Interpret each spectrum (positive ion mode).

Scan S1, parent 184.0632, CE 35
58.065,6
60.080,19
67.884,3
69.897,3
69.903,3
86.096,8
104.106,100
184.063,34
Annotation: Ion formula C5H14NO4S+; adduct and structure open. RT 5.0 min.
Peaks:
- 58.065 C3H8N+
- 60.080 C3H10N+
- 86.096 C5H12N+ loss of H2O4S
- 104.106 C5H14NO+ loss of SO3
- 184.063 C5H14NO4S+ precursor

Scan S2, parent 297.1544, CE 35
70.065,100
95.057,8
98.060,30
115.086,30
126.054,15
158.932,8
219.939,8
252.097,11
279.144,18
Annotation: C13H21N4O4+; most likely C13H20N4O4 as [M+H]+. No structure assigned. RT 5.0 min.
Peaks:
- 70.065 C4H8N+
- 98.060 C5H8NO+
- 115.086 C5H11N2O+
- 126.054 C6H8NO2+
- 252.097 C11H14N3O4+ loss of C2H7N
- 279.144 C13H19N4O3+ loss of H2O
Ranked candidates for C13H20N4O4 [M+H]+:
- NC(=O)C1CCCN1C(=O)CNC(=O)C1CCCN1C=O (in silico) (0.13)
- CC(NC(=O)C1CCC(=O)N1)C(=O)N1CCCC1C(N)=O (0.04)
- something else (0.83)

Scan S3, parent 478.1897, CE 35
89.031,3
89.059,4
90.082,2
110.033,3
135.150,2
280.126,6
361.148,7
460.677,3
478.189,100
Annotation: No confident match or formula. RT 5.1 min.

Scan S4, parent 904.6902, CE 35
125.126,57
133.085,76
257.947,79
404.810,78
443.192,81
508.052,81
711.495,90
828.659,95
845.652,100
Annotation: Unassigned. RT 5.1 min.

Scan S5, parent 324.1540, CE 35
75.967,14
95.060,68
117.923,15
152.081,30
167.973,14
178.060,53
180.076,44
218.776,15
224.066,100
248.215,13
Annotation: Ion formula C15H22N3O5+; adduct and structure open. RT 5.1 min.
Peaks:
- 95.060 C5H7N2+
- 152.081 C7H10N3O+
- 178.060 C8H8N3O2+
- 180.076 C8H10N3O2+
- 224.066 C9H10N3O4+

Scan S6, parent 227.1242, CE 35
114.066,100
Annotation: Ion formula C8H15N6O2+; adduct and structure open. RT 5.1 min.
Peaks:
- 114.066 C4H8N3O+

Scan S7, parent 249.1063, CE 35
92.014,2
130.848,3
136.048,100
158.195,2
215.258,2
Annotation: Ion formula C8H14N6NaO2+; adduct and structure open. Another ion of the same compound would help confirm this. RT 5.2 min.
Peaks:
- 136.048 C4H7N3NaO+

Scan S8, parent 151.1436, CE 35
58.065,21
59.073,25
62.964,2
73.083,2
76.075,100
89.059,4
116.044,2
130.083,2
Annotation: Ion formula C6H19N2O2+; adduct and structure open. Likely class: Organonitrogen compounds. RT 5.2 min.
Peaks:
- 58.065 C3H8N+ loss of C3H11NO2
- 76.075 C3H10NO+ loss of C3H9NO

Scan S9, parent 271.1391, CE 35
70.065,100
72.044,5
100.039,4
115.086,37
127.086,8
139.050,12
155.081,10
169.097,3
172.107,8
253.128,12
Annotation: C11H19N4O4+; most likely C11H18N4O4 as [M+H]+. No structure assigned. RT 5.2 min.
Peaks:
- 70.065 C4H8N+
- 72.044 C3H6NO+
- 115.086 C5H11N2O+
- 127.086 C6H11N2O+
- 139.050 C6H7N2O2+
- 155.081 C7H11N2O2+
- 172.107 C7H14N3O2+ loss of C4H5NO2
- 253.128 C11H17N4O3+ loss of H2O
Ranked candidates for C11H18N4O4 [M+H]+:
- CC(=O)NCC(=O)NCC(=O)N1CCCC1C(N)=O (in silico) (0.19)
- something else (0.81)

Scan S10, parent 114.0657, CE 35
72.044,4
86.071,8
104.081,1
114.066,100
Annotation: Ion formula C4H8N3O+; adduct and structure open. May be an in-source fragment. RT 5.3 min.
Peaks:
- 72.044 C3H6NO+ loss of CH2N2
- 86.071 C3H8N3+ loss of CO
- 114.066 C4H8N3O+ precursor

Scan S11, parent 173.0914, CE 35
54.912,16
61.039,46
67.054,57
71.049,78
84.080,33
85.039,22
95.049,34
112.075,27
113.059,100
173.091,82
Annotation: C7H13N2O3+; most likely C7H12N2O3 as [M+H]+. No structure assigned. RT 5.3 min.
Peaks:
- 67.054 C5H7+
- 71.049 C4H7O+
- 84.080 C5H10N+ loss of C2H3NO3
- 85.039 C3H5N2O+ loss of C4H8O2
- 95.049 C6H7O+ loss of CH6N2O2
- 112.075 C6H10NO+ loss of CH3NO2
- 113.059 C6H9O2+ loss of CH4N2O
- 173.091 C7H13N2O3+ precursor

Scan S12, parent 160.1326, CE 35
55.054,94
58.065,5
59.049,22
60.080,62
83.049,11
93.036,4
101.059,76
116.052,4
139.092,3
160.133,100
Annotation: Ion formula C8H18NO2+; adduct and structure open. May be an in-source fragment. RT 5.3 min.
Peaks:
- 55.054 C4H7+
- 58.065 C3H8N+
- 59.049 C3H7O+
- 60.080 C3H10N+
- 83.049 C5H7O+ loss of C3H11NO
- 101.059 C5H9O2+ loss of C3H9N
- 160.133 C8H18NO2+ precursor

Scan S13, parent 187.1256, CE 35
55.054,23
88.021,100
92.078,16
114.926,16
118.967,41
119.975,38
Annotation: No confident match or formula. RT 5.3 min.

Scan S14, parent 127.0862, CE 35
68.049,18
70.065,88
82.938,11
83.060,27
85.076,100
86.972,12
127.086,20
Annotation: Ion formula C6H11N2O+; adduct and structure open. RT 5.3 min.
Peaks:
- 68.049 C4H6N+ loss of C2H5NO
- 70.065 C4H8N+ loss of C2H3NO
- 83.060 C4H7N2+ loss of C2H4O
- 85.076 C4H9N2+ loss of C2H2O
- 127.086 C6H11N2O+ precursor

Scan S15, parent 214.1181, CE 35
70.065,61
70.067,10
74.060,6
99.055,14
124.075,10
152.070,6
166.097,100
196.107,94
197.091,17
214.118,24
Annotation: C9H16N3O3+; most likely C9H15N3O3 as [M+H]+. No structure assigned. RT 5.3 min.
Peaks:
- 70.065 C4H8N+
- 74.060 C3H8NO+
- 99.055 C4H7N2O+
- 124.075 C7H10NO+ loss of C2H6N2O2
- 152.070 C8H10NO2+ loss of CH6N2O
- 166.097 C8H12N3O+ loss of CH4O2
- 196.107 C9H14N3O2+ loss of H2O
- 197.091 C9H13N2O3+ loss of NH3
- 214.118 C9H16N3O3+ precursor

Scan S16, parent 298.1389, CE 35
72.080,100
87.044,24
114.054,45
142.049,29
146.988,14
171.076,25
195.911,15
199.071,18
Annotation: Ion formula C13H20N3O5+; adduct and structure open. RT 5.4 min.
Peaks:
- 72.080 C4H10N+
- 87.044 C4H7O2+
- 114.054 C5H8NO2+
- 142.049 C6H8NO3+
- 171.076 C7H11N2O3+
- 199.071 C8H11N2O4+ loss of C5H9NO

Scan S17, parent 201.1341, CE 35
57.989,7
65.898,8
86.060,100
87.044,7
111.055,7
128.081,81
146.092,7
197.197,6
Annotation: Ion formula C8H17N4O2+; adduct and structure open. RT 5.4 min.
Peaks:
- 86.060 C4H8NO+
- 87.044 C4H7O2+
- 111.055 C5H7N2O+ loss of C3H10N2O
- 128.081 C5H10N3O+ loss of C3H7NO
- 146.092 C5H12N3O2+ loss of C3H5N

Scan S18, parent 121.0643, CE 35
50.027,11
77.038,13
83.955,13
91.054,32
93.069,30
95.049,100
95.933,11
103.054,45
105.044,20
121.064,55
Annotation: Ion formula C8H9O+; adduct and structure open. RT 5.4 min.
Peaks:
- 77.038 C6H5+ loss of C2H4O
- 91.054 C7H7+ loss of CH2O
- 93.069 C7H9+ loss of CO
- 95.049 C6H7O+ loss of C2H2
- 103.054 C8H7+ loss of H2O
- 121.064 C8H9O+ precursor

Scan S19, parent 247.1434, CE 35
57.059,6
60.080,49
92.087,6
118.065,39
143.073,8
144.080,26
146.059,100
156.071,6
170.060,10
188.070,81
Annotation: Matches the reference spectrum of Hypaphorine. Formula C14H18N2O2, ion [M+H]+, structure C[N+](C)(C)C(Cc1c[nH]c2ccccc12)C(=O)[O-]. RT 5.4 min.
Peaks:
- 60.080 C3H10N+ protonated trimethylamine
- 118.065 C8H8N+ (*c1c[nH]c2ccccc12)
- 144.080 C10H10N+
- 146.059 C9H8NO+
- 170.060 C11H8NO+ loss of C3H11NO
- 188.070 C11H10NO2+ loss of C3H9N

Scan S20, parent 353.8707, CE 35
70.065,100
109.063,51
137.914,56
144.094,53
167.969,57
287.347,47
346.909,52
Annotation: Unknown. RT 5.5 min.

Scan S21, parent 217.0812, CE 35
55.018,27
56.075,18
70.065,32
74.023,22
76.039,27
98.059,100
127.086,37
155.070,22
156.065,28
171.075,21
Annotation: Ion formula C8H13N2O5+; adduct and structure open. RT 5.6 min.
Peaks:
- 55.018 C3H3O+
- 70.065 C4H8N+
- 74.023 C2H4NO2+
- 76.039 C2H6NO2+
- 98.059 C5H8NO+
- 127.086 C6H11N2O+ loss of C2H2O4
- 156.065 C7H10NO3+ loss of CH3NO2
- 171.075 C7H11N2O3+ loss of CH2O2

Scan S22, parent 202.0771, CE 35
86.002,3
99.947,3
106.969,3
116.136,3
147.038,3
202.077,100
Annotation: Unassigned. RT 5.6 min.

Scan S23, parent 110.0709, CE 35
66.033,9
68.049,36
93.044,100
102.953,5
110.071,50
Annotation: C5H8N3+; most likely C5H7N3 as [M+H]+. No structure assigned. RT 5.6 min.
Peaks:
- 66.033 C4H4N+ loss of CH4N2
- 68.049 C4H6N+ loss of CH2N2
- 93.044 C5H5N2+ loss of NH3
- 110.071 C5H8N3+ precursor
Ranked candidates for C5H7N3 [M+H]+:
- Brunfelsamidine (Pyrrole-3-carboxamidine), NC(N)=C1C=CN=C1 (0.15)
- 5-imino-4-methylpyrrol-2-amine, CC1=CC(N)=NC1=N (0.04)
- pyrrole-1-carboximidamide, N=C(N)n1cccc1 (0.03)
- something else (0.78)

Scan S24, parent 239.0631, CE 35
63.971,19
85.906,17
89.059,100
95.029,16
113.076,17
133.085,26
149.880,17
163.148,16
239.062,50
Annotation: Ion formula C8H12N2NaO5+; adduct and structure open. Another ion of the same compound would help confirm this. RT 5.6 min.
Peaks:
- 89.059 C4H9O2+
- 239.062 C8H12N2NaO5+ precursor

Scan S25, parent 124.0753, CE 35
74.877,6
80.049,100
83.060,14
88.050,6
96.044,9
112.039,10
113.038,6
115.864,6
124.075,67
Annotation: Ion formula C7H10NO+; adduct and structure open. RT 5.6 min.
Peaks:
- 80.049 C5H6N+ loss of C2H4O
- 96.044 C5H6NO+ loss of C2H4
- 124.075 C7H10NO+ precursor
Ranked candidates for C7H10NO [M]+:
- 2-pyridin-1-ium-1-ylethanol, OCC[n+]1ccccc1 (0.21)
- something else (0.79)

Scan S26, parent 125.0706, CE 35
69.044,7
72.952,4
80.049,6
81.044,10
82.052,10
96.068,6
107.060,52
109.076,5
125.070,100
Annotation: C6H9N2O+; most likely C6H8N2O as [M+H]+. No structure assigned. RT 5.7 min.
Peaks:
- 69.044 C3H5N2+ loss of C3H4O
- 80.049 C5H6N+ loss of CH3NO
- 81.044 C4H5N2+ loss of C2H4O
- 107.060 C6H7N2+ loss of H2O
- 125.070 C6H9N2O+ precursor
Ranked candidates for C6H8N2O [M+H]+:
- 6,7-dihydro-5H-pyrrolo[1,2-a]imidazol-6-ol, OC1Cc2nccn2C1 (0.27)
- 3-(1H-imidazol-5-yl)prop-1-en-1-ol, OC=CCc1cnc[nH]1 (0.08)
- something else (0.65)

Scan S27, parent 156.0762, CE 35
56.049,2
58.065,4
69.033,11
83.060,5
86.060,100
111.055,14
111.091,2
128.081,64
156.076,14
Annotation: Ion formula C6H10N3O2+; adduct and structure open. RT 5.7 min.
Peaks:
- 69.033 C4H5O+ loss of C2H5N3O
- 83.060 C4H7N2+ loss of C2H3NO2
- 86.060 C4H8NO+ loss of C2H2N2O
- 111.055 C5H7N2O+ loss of CH3NO
- 128.081 C5H10N3O+ loss of CO
- 156.076 C6H10N3O2+ precursor

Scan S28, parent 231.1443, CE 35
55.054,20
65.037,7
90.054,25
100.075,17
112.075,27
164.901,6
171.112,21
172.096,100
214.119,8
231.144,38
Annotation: C9H19N4O3+; most likely C9H18N4O3 as [M+H]+. No structure assigned. Likely class: Carboxylic acids and derivatives. RT 5.8 min.
Peaks:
- 55.054 C4H7+
- 90.054 C3H8NO2+
- 100.075 C5H10NO+
- 112.075 C6H10NO+
- 171.112 C8H15N2O2+ loss of CH4N2O
- 172.096 C8H14NO3+ loss of CH5N3
- 231.144 C9H19N4O3+ precursor
Ranked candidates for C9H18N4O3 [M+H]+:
- COC(=O)CNC(=O)CCCCN=C(N)N (in silico) (0.09)
- NC(N)=NCCCCC(=O)NCCC(=O)O (in silico) (0.08)
- something else (0.83)

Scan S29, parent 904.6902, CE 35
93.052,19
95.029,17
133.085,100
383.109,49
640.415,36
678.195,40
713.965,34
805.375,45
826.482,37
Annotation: No confident match or formula. RT 5.8 min.

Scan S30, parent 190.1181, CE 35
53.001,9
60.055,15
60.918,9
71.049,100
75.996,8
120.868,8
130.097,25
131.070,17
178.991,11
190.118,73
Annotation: C7H16N3O3+; most likely C7H15N3O3 as [M+H]+. No structure assigned. RT 5.8 min.
Peaks:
- 53.001 C3HO+
- 71.049 C4H7O+
- 130.097 C5H12N3O+ loss of C2H4O2
- 131.070 C6H11O3+ loss of CH5N3
- 190.118 C7H16N3O3+ precursor
Ranked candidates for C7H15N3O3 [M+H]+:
- COC(=O)C(O)CCCNC(=N)N (in silico) (0.15)
- CC(=O)OC(CO)CCNC(=N)N (in silico) (0.03)
- something else (0.82)

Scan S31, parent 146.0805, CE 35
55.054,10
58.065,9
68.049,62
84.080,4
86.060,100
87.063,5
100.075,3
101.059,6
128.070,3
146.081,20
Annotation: C6H12NO3+; most likely C6H11NO3 as [M+H]+. No structure assigned. RT 5.8 min.
Peaks:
- 55.054 C4H7+ loss of C2H5NO3
- 58.065 C3H8N+ loss of C3H4O3
- 68.049 C4H6N+ loss of C2H6O3
- 86.060 C4H8NO+ loss of C2H4O2
- 101.059 C5H9O2+ loss of CH3NO
- 146.081 C6H12NO3+ precursor
Ranked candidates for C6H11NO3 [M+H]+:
- COC(=O)C1CC(O)CN1 (0.43)
- something else (0.57)

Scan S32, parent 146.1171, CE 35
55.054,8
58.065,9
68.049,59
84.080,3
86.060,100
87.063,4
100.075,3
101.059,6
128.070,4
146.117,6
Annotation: Ion formula C7H16NO2+; adduct and structure open. RT 5.8 min.
Peaks:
- 55.054 C4H7+ loss of C3H9NO2
- 58.065 C3H8N+ loss of C4H8O2
- 68.049 C4H6N+ loss of C3H10O2
- 86.060 C4H8NO+ loss of C3H8O
- 101.059 C5H9O2+ loss of C2H7N
- 146.117 C7H16NO2+ precursor

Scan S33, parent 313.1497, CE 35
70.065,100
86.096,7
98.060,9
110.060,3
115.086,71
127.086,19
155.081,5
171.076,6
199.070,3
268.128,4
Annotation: C13H21N4O5+; most likely C13H20N4O5 as [M+H]+. No structure assigned. RT 5.9 min.
Peaks:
- 70.065 C4H8N+
- 86.096 C5H12N+
- 98.060 C5H8NO+
- 115.086 C5H11N2O+
- 127.086 C6H11N2O+
- 155.081 C7H11N2O2+
- 171.076 C7H11N2O3+

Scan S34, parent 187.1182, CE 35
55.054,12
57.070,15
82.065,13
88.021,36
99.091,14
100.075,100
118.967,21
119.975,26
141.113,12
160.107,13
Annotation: Ion formula C7H15N4O2+; adduct and structure open. RT 5.9 min.
Peaks:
- 55.054 C4H7+
- 57.070 C4H9+
- 82.065 C5H8N+
- 99.091 C5H11N2+ loss of C2H4N2O2
- 100.075 C5H10NO+ loss of C2H5N3O
- 141.113 C6H13N4+ loss of CH2O2
- 160.107 C6H14N3O2+ loss of HCN

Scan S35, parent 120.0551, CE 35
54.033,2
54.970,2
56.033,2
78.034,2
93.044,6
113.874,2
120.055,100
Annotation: C6H6N3+; most likely C6H5N3 as [M+H]+. No structure assigned. RT 6.0 min.
Peaks:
- 54.033 C3H4N+ loss of C3H2N2
- 78.034 C5H4N+ loss of CH2N2
- 93.044 C5H5N2+ loss of HCN
- 120.055 C6H6N3+ precursor
Ranked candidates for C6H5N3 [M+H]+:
- imidazo[1,2-a]pyrazine, c1cn2ccnc2cn1 (0.27)
- 1H-imidazo[4,5-b]pyridine, c1cnc2nc[nH]c2c1 (0.18)
- something else (0.55)

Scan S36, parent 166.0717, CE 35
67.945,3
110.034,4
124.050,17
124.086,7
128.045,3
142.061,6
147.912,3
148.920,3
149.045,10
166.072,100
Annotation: C6H8N5O+; most likely C6H7N5O as [M+H]+. No structure assigned. RT 6.0 min.
Peaks:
- 110.034 C4H4N3O+ loss of C2H4N2
- 124.050 C5H6N3O+ loss of CH2N2
- 149.045 C6H5N4O+ loss of NH3
- 166.072 C6H8N5O+ precursor
Ranked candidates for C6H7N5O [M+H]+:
- 7-MeG, Cn1cnc2nc(N)nc(O)c21 (0.48)
- 9-Methylguanine, Cn1cnc2c(O)nc(N)nc21 (0.09)
- something else (0.43)

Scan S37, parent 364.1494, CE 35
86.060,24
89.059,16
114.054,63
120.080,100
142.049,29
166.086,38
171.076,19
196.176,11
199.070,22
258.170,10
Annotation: C17H22N3O6+; most likely C17H21N3O6 as [M+H]+. No structure assigned. RT 6.0 min.
Peaks:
- 86.060 C4H8NO+
- 89.059 C4H9O2+
- 114.054 C5H8NO2+
- 120.080 C8H10N+
- 142.049 C6H8NO3+
- 166.086 C9H12NO2+
- 171.076 C7H11N2O3+
- 199.070 C8H11N2O4+
Ranked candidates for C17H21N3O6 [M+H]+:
- O=CN1CC(O)CC1C(=O)NCC(=O)NC(Cc1ccccc1)C(=O)O (in silico) (0.19)
- something else (0.81)

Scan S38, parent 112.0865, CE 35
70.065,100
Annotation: Ion formula C5H10N3+; adduct and structure open. RT 6.0 min.
Peaks:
- 70.065 C4H8N+ loss of CH2N2

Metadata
Sample origin: Homo sapiens
Acquired on: Obitrap ID-X Tribrid
Run details: material: tibial bone; clinical group: deceased body donor; method: HILIC, positive ESI, metabolomics; decomposition stage: Fresh; time: 2-10 days (fresh, pre-placement)
Title: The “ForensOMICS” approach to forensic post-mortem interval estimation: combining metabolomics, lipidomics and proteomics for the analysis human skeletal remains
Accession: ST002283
